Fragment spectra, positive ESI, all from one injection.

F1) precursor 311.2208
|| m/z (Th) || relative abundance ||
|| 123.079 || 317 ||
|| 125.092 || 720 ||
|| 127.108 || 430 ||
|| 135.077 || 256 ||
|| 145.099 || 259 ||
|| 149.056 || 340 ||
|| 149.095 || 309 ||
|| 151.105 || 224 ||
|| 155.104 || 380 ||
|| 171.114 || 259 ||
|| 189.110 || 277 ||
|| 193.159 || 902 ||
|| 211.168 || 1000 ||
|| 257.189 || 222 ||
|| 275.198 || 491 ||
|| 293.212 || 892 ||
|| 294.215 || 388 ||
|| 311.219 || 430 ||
Ion formula C18H31O4+; adduct and structure open. tR 3.3 min.
Fragment ions: 311.219 = C18H31O4+ precursor; 293.212 = C18H29O3+; 275.198 = C18H27O2+; 257.189 = C18H25O+; 211.168 = C13H23O2+; 193.159 = C13H21O+; 189.110 = C9H17O4+; 149.095 = C10H13O+; 123.079 = C8H11O+

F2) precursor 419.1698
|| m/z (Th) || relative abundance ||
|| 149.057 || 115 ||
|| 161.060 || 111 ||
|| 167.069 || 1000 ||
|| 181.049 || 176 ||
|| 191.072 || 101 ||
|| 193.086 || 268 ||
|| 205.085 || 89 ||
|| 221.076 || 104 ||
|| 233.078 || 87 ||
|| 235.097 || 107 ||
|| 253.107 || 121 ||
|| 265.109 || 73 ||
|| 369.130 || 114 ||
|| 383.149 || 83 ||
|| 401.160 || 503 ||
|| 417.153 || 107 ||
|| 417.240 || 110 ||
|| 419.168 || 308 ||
Ion C22H27O8+, likely [M+H]+ of C22H26O8; structure open. Likely class: Furanoid lignans. tR 3.2 min.
Fragment ions: 419.168 = C22H27O8+ precursor; 401.160 = C22H25O7+; 383.149 = C22H23O6+; 369.130 = C21H21O6+; 253.107 = C13H17O5+; 235.097 = C13H15O4+; 233.078 = C13H13O4+; 205.085 = C12H13O3+; 193.086 = C11H13O3+; 181.049 = C9H9O4+; 167.069 = C9H11O3+; 161.060 = C10H9O2+
Ranked candidates: syringaresinol, COc1cc(C2OCC3C(c4cc(OC)c(O)c(OC)c4)OCC23)cc(OC)c1O as [M+H]+: 14%; COc1cc(C2OC(c3cc(OC)c(O)c(OC)c3)C(CO)C2CO)cc(OC)c1O as [M+H-H2O]+: 4%; other: 82%

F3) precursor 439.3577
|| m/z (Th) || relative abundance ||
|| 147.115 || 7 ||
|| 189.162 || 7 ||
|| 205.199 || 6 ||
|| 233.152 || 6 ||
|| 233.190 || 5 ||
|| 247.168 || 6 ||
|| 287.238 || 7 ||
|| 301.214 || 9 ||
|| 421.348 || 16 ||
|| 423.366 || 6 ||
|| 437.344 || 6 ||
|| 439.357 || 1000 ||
Tentative composition C30H47O2+. tR 5.9 min.
Fragment ions: 439.357 = C30H47O2+ precursor; 421.348 = C30H45O+; 301.214 = C20H29O2+; 287.238 = C20H31O+; 247.168 = C16H23O2+; 233.190 = C16H25O+; 233.152 = C15H21O2+; 189.162 = C14H21+; 147.115 = C11H15+

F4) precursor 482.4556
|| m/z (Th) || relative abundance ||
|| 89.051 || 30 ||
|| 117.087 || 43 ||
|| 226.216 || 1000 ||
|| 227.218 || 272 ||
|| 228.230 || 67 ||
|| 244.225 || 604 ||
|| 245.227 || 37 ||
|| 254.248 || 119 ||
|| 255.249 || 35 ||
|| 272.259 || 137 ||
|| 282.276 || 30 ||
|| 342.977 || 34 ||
Ion C30H60NO3+, likely [M+H]+ of C30H59NO3; structure open. Likely class: Fatty Acyls. tR 7.0 min.
Fragment ions: 272.259 = C16H34NO2+; 254.248 = C16H32NO+; 244.225 = C14H30NO2+; 228.230 = C14H30NO+; 226.216 = C14H28NO+
Ranked candidates for C30H59NO3 [M+H]+: CCCCCCCCCCCCCCCC(=O)OCCNC(=O)CCCCCCCCCCC (in silico): 16%; other: 84%

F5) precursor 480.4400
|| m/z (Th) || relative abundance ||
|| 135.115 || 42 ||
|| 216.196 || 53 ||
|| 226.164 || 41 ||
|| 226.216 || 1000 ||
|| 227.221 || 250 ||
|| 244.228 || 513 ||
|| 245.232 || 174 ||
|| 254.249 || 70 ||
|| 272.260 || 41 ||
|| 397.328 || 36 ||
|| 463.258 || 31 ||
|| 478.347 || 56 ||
Ion formula C30H58NO3+; adduct and structure open. tR 6.6 min.
Fragment ions: 272.260 = C16H34NO2+; 254.249 = C16H32NO+; 244.228 = C14H30NO2+; 226.216 = C14H28NO+; 216.196 = C12H26NO2+; 135.115 = C10H15+

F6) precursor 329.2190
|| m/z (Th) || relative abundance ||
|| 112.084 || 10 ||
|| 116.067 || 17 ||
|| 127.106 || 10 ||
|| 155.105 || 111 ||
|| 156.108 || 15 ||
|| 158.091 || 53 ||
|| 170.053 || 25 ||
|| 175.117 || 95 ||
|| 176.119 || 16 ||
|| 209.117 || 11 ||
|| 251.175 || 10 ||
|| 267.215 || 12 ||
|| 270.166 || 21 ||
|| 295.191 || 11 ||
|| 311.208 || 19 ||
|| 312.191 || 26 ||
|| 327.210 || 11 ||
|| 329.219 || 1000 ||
Ion C15H29N4O4+, likely [M+H]+ of C15H28N4O4; structure open. Likely class: Carboxylic acids and derivatives. tR 2.7 min.
Fragment ions: 329.219 = C15H29N4O4+ precursor; 312.191 = C15H26N3O4+; 311.208 = C15H27N4O3+; 270.166 = C14H24NO4+; 267.215 = C14H27N4O+; 251.175 = C14H23N2O2+; 209.117 = C12H17O3+; 175.117 = C6H15N4O2+; 158.091 = C6H12N3O2+

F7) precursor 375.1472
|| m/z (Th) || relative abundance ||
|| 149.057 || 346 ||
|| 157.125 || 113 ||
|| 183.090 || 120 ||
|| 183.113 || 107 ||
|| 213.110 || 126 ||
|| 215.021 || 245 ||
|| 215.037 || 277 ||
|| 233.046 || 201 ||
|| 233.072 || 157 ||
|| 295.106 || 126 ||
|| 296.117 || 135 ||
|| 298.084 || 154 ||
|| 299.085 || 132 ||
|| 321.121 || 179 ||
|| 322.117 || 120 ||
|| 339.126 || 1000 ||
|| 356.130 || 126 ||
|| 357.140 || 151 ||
Level 4: C16H16F2N8O | [M+H]+. tR 1.5 min.
Fragment ions: 357.140 = C16H15F2N8+; 322.117 = C16H13FN7+; 299.085 = C14H9F2N6+; 298.084 = C13H9FN7O+; 213.110 = C12H13N4+

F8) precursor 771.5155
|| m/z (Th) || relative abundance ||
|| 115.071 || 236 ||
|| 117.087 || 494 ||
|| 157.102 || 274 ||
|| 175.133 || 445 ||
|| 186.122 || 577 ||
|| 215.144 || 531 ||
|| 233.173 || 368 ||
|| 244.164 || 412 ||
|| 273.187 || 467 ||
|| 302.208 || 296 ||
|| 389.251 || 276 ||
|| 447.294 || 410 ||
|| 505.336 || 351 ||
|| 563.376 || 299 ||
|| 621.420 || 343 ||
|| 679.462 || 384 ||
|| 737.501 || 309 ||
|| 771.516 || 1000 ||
Unassigned. tR 6.3 min.

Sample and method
Sample origin: Homo sapiens
Instrument: maXis
Material: skin
Clinical group: healthy
Title: DrugMetabolism
Accession: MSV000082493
